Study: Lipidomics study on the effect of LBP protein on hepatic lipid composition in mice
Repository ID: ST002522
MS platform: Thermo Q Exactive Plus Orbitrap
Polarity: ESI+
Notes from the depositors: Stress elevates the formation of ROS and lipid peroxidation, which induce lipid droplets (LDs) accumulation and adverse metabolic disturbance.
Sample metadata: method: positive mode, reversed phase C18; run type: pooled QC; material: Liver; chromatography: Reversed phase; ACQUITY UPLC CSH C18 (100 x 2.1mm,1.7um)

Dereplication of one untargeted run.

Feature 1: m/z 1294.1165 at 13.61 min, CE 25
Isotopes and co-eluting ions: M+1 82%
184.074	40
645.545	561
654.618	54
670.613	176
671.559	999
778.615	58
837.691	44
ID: No confident match or formula.

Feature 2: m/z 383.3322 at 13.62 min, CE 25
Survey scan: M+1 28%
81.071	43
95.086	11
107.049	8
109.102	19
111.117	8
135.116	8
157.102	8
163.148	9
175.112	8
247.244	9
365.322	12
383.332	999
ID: Unknown.

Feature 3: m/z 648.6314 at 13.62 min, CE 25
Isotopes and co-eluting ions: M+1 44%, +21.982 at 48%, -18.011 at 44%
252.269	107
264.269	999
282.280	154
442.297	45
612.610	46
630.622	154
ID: Lipid: Cer 18:1;O2/24:1 (C42H81NO3, [M+H]+).
Fragment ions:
- 630.622: C42H80NO2+ loss of H2O

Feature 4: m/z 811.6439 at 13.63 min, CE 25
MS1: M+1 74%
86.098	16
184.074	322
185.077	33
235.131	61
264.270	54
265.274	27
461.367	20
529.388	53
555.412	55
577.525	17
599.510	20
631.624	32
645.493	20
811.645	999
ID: Not annotated.

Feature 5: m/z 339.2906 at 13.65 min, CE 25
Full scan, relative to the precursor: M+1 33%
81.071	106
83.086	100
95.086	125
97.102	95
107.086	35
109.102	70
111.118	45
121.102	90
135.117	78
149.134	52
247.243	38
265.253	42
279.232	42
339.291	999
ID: Ion formula C21H39O3+; adduct and structure open. Possibly formed in the source.
Fragment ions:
- 81.071: C6H9+
- 83.086: C6H11+
- 95.086: C7H11+
- 97.102: C7H13+
- 107.086: C8H11+
- 109.102: C8H13+
- 111.118: C8H15+
- 135.117: C10H15+
- 149.134: C11H17+
- 339.291: precursor

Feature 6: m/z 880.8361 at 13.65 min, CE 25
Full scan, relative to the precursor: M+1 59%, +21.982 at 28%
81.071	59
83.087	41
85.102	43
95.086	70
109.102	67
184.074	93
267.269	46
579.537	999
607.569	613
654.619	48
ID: Lipid: TG 52:0 (C55H106O6, [M+NH4]+).
Fragment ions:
- 81.071: C6H9+
- 83.087: C6H11+
- 85.102: C6H13+
- 95.086: C7H11+
- 109.102: C8H13+
- 267.269: C18H35O+
- 607.569: C39H75O4+

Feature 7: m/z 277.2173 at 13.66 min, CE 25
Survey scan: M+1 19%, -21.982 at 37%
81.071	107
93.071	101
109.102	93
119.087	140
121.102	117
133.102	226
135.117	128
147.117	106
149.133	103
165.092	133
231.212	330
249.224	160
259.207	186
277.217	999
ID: Ion formula C18H29O2+; adduct and structure open.
Fragment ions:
- 81.071: C6H9+
- 93.071: C7H9+
- 109.102: C8H13+
- 119.087: C9H11+
- 133.102: C10H13+
- 135.117: C10H15+
- 147.117: C11H15+
- 149.133: C11H17+
- 165.092: C10H13O2+
- 231.212: C17H27+ loss of CH2O2
- 249.224: C17H29O+ loss of CO
- 259.207: C18H27O+ loss of H2O
- 277.217: precursor

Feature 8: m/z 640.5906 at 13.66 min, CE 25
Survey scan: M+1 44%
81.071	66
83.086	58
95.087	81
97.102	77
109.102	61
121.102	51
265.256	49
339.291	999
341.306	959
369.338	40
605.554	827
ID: DG 18:0_18:1, C39H74O5, [M+NH4]+; diacylglycerol by its class-specific fragments.
Fragment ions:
- 81.071: C6H9+
- 83.086: C6H11+
- 95.087: C7H11+
- 97.102: C7H13+
- 109.102: C8H13+
- 265.256: C18H33O+
- 339.291: C21H39O3+
- 369.338: C23H45O3+
- 605.554: C39H73O4+ loss of H2O + NH3

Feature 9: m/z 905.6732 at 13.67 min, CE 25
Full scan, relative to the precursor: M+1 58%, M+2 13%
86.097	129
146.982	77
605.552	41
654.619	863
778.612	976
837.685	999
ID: Unknown.

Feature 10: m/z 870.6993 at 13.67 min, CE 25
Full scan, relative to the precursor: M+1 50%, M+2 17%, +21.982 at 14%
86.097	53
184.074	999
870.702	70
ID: Ion C50H97NO8P+, likely [M+H]+ of C50H96NO8P; structure open.
Fragment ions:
- 86.097: C5H12N+
- 184.074: C5H15NO4P+
- 870.702: precursor

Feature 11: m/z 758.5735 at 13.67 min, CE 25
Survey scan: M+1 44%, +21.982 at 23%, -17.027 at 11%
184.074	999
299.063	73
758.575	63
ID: [M+H]+ of PC 34:2, C42H80NO8P (rule-based lipid annotation).
Fragment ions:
- 184.074: C5H15NO4P+
- 758.575: precursor

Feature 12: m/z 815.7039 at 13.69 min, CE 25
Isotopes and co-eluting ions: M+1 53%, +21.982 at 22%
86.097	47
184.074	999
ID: Lipid SM 42:1;O2 (C47H95N2O6P, [M+H]+); chains and positions are not fixed.
Fragment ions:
- 86.097: C5H12N+
- 184.074: C5H15NO4P+

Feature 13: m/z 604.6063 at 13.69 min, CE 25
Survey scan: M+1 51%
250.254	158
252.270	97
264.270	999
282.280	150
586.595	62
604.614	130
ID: Ion formula C40H78NO2+; adduct and structure open.
Fragment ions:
- 250.254: C17H32N+
- 252.270: C17H34N+
- 264.270: C18H34N+
- 586.595: C40H76NO+ loss of H2O
- 604.614: precursor

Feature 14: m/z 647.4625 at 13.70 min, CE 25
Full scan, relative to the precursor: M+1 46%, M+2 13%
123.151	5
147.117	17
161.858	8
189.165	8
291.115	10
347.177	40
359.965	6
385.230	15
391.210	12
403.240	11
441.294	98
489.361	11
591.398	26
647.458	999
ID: Unknown.

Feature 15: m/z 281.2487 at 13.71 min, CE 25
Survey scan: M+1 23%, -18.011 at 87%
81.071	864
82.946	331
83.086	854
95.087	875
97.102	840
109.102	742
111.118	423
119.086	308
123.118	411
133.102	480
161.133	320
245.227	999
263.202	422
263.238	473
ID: Ion formula C18H33O2+; adduct and structure open.
Fragment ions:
- 81.071: C6H9+
- 83.086: C6H11+
- 95.087: C7H11+
- 97.102: C7H13+
- 109.102: C8H13+
- 111.118: C8H15+
- 119.086: C9H11+
- 123.118: C9H15+
- 133.102: C10H13+
- 245.227: C18H29+ loss of 2 H2O
- 263.238: C18H31O+ loss of H2O

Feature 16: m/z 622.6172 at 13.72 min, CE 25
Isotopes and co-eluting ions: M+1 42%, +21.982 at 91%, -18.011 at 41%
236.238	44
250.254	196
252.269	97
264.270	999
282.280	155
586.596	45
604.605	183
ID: Cer 18:1;O2/22:0, C40H79NO3, [M+H]+; ceramide by its class-specific fragments.
Fragment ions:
- 236.238: C16H30N+
- 250.254: C17H32N+
- 586.596: C40H76NO+ loss of 2 H2O

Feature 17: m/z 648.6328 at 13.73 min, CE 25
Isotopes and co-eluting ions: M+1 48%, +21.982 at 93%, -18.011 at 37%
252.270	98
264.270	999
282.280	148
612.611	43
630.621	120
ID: ceramide; Cer 18:1;O2/24:1; C42H81NO3; [M+H]+. Double-bond positions are not determined.
Fragment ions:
- 252.270: C17H34N+
- 612.611: C42H78NO+ loss of 2 H2O
- 630.621: C42H80NO2+ loss of H2O

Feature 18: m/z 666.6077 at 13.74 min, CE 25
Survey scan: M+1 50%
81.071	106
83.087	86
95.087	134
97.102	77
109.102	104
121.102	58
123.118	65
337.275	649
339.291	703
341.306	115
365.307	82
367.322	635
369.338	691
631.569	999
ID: Lipid: DG 38:2 (C41H76O5, [M+NH4]+).
Fragment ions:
- 81.071: C6H9+
- 83.087: C6H11+
- 95.087: C7H11+
- 97.102: C7H13+
- 109.102: C8H13+
- 123.118: C9H15+
- 365.307: C23H41O3+
- 631.569: C41H75O4+ loss of H2O + NH3

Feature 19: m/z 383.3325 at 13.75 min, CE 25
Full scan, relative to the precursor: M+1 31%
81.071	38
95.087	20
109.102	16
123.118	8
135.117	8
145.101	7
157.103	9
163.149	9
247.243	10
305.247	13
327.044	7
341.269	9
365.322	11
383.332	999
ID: Ion formula C27H43O+; adduct and structure open.
Fragment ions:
- 81.071: C6H9+
- 95.087: C7H11+
- 109.102: C8H13+
- 123.118: C9H15+
- 135.117: C10H15+
- 157.103: C12H13+
- 163.149: C12H19+
- 247.243: C18H31+
- 365.322: C27H41+ loss of H2O
- 383.332: precursor

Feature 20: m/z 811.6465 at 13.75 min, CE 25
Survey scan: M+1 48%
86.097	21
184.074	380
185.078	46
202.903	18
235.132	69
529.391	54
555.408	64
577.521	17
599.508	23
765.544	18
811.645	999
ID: Unknown.

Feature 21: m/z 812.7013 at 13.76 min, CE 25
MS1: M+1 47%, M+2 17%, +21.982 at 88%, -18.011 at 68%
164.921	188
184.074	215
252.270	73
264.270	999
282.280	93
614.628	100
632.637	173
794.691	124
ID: Level 3: HexCer 18:1;O2/24:0 | C48H93NO8 | [M+H]+.
Fragment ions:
- 252.270: C17H34N+
- 614.628: C42H80NO+
- 632.637: C42H82NO2+
- 794.691: C48H92NO7+ loss of H2O

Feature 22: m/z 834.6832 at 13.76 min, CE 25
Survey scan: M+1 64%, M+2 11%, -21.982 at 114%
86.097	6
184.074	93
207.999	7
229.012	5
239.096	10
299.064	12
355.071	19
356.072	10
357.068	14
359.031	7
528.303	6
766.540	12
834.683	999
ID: Unknown.

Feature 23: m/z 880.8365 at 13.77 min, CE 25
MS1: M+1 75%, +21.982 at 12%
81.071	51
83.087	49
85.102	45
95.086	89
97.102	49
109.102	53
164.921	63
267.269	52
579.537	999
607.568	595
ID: [M+NH4]+ of TG 52:0, C55H106O6 (rule-based lipid annotation).
Fragment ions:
- 81.071: C6H9+
- 83.087: C6H11+
- 85.102: C6H13+
- 95.086: C7H11+
- 97.102: C7H13+
- 109.102: C8H13+
- 267.269: C18H35O+

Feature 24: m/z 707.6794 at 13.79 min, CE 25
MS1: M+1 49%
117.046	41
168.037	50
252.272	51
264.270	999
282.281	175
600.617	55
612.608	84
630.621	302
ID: Unknown.

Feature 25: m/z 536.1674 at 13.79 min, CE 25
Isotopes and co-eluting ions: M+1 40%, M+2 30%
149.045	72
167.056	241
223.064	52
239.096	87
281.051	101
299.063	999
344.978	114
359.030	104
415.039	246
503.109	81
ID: Not annotated.

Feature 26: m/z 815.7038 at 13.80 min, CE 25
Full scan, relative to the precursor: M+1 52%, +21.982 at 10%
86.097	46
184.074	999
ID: Lipid SM 42:1;O2 (C47H95N2O6P, [M+H]+); chains and positions are not fixed.
Fragment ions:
- 86.097: C5H12N+
- 184.074: C5H15NO4P+

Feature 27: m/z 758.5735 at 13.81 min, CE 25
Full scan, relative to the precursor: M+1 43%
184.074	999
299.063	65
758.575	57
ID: PC 34:2, C42H80NO8P, [M+H]+; phosphatidylcholine by its class-specific fragments.
Fragment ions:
- 184.074: C5H15NO4P+
- 758.575: precursor

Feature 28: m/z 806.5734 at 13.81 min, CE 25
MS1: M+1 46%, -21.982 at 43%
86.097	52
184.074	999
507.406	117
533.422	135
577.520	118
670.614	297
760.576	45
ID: Level 3: PC 38:6 | C46H80NO8P | [M+H]+.
Fragment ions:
- 86.097: C5H12N+
- 184.074: C5H15NO4P+

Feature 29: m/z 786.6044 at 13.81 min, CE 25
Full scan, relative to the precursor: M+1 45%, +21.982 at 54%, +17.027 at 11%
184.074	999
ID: PC 36:2, C44H84NO8P, [M+H]+; phosphatidylcholine by its class-specific fragments.
Fragment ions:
- 184.074: C5H15NO4P+

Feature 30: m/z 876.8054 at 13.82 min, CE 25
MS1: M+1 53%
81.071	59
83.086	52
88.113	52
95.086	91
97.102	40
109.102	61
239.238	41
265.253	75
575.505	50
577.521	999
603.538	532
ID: triacylglycerol; TG 52:2; C55H102O6; [M+NH4]+.
Fragment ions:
- 81.071: C6H9+
- 83.086: C6H11+
- 88.113: C5H14N+
- 95.086: C7H11+
- 97.102: C7H13+
- 109.102: C8H13+
- 239.238: C16H31O+
- 603.538: C39H71O4+

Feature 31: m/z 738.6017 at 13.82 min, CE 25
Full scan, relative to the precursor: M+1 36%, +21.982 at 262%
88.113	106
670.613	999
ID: No confident match or formula.

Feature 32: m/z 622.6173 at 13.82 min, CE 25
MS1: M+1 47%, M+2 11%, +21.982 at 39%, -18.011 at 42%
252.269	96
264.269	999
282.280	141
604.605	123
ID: ceramide; Cer 18:1;O2/22:0; C40H79NO3; [M+H]+. Double-bond positions are not determined.

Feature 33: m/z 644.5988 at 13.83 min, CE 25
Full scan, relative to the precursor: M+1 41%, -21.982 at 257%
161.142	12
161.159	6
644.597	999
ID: Lipid Cer 40:1;O2 (C40H79NO3, [M+Na]+); chains and positions are not fixed. This ion alone may not settle the call.
